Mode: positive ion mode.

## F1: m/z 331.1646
166.0853:100[C9H12NO2+] 120.0797:66[C8H10N+] 167.0879:14 121.0825:9 137.0439:6 131.0461:4 136.0601:3 168.0918:3 149.0601:2
Annotation: The ion is C18H23N2O4+. (p = 1.00). RT = 71 s

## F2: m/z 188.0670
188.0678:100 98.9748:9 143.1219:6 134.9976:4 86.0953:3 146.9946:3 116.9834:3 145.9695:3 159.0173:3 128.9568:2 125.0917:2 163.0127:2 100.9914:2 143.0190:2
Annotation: Unknown. RT = 71 s

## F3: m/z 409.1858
188.0689:100[C11H10NO2+] 205.0951:88[C11H13N2O2+] 146.0578:16 144.0794:14[C10H10N+] 189.0657:12[C10H9N2O2+] 289.0474:9 203.0911:8[C10H11N4O+] 118.0636:6[C8H8N+] 407.0616:5 317.0086:5 133.0585:5[C4H9N2O3+] 148.1161:5 230.9442:5 254.9442:4
Annotation: The ion is C22H25N4O4+. (p = 0.91). RT = 171 s

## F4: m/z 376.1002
136.0603:100 376.1005:63[C12H19N5O7P+ (precursor)] 97.0276:9[C5H5O2+] 137.0615:7
Annotation: Likely formula C12H18N5O7P ([M+H]+, ion C12H19N5O7P+). (p = 0.97). RT = 177 s.
Possible structures for C12H18N5O7P [M+H]+ (probability): CCOP(=O)(O)OCC1OC(n2cnc3c(N)ncnc32)C(O)C1O: 0.26; none of these: 0.74

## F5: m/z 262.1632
262.1636:100[C12H24NO5+ (precursor)] 145.0499:13[C6H9O4+] 85.0265:12[C4H5O2+] 98.9742:10 86.0945:6[C5H12N+] 144.0997:4[C7H14NO2+] 178.0507:4 195.0157:4 177.0049:4 84.0440:3[C4H6NO+] 158.9802:3 117.9542:3 246.0547:3 221.0213:3
Annotation: [M+H]+ of CAR 5:0;O, C12H23NO5 (rule-based lipid annotation). RT = 54 s

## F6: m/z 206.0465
206.0460:100[C7H12NO4S+ (precursor)] 160.0419:45[C6H10NO2S+ loss of CH2O2] 132.0090:43[C4H6NO2S+ loss of C3H6O2] 86.0040:9[C3H4NS+] 188.0708:5 161.0448:4 181.0439:2 162.0415:2 195.0167:2 184.0282:2 98.9864:2 123.0792:2 148.0047:2 194.0571:2
Annotation: Likely formula C7H11NO4S ([M+H]+, ion C7H12NO4S+). Class: Carboxylic acids and derivatives. (p = 0.92). RT = 213 s.
Possible structures for C7H11NO4S [M+H]+ (probability): 2-ethoxycarbonyl-1,3-thiazolidine-4-carboxylic acid, CCOC(=O)C1NC(C(=O)O)CS1: 0.18; CC(C(=O)O)C1NC(C(=O)O)CS1 (in silico): 0.09; none of these: 0.73

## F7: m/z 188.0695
188.0694:100[C11H10NO2+ (precursor)] 146.0593:48[C9H8NO+ loss of C2H2O] 144.0779:14 98.9739:11 118.0647:9[C8H8N+ loss of C3H2O2] 128.9874:7 147.0609:7 116.9875:6 142.9976:6 170.0662:5 115.0512:4 127.0088:4 134.9919:3 117.0524:3
Annotation: The ion is C11H10NO2+. (p = 0.98). RT = 124 s

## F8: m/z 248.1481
248.1489:100[C11H22NO5+ (precursor)] 85.0275:18[C4H5O2+] 189.0723:9 145.0479:4[C6H9O4+] 203.0463:4 116.0697:4[C5H10NO2+] 103.0396:4[C4H7O3+] 86.0935:3 189.0052:3 144.1018:3[C7H14NO2+] 84.0427:3[C4H6NO+] 98.9743:2 225.0255:2 100.9924:2
Annotation: acylcarnitine; CAR 4:0;O; C11H21NO5; [M+H]+. The places of the oxygens and of any double bond are not determined. RT = 33 s

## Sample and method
Organism or sample type: Mus musculus
Acquired on: maXis
Data set: CalTech murine model autism study
Keywords: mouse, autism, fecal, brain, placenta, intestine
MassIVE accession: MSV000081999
